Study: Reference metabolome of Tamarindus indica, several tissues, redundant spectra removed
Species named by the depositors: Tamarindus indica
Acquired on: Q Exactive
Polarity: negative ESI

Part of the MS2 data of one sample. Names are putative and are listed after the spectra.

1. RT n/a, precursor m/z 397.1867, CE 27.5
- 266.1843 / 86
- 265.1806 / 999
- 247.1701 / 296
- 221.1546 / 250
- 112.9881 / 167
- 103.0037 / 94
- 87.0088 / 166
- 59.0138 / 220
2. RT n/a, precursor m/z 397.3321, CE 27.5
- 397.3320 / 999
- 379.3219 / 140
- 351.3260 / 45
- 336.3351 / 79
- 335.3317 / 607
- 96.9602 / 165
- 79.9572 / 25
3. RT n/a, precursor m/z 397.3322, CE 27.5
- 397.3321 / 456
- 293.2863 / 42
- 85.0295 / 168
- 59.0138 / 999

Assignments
1 (397.1867): Composition C20H29O8-; not identified further.
2 (397.3321): Composition C24H45O4-; not identified further. Likely class: Fatty Acyls.
3 (397.3322): Composition C24H45O4-; not identified further.
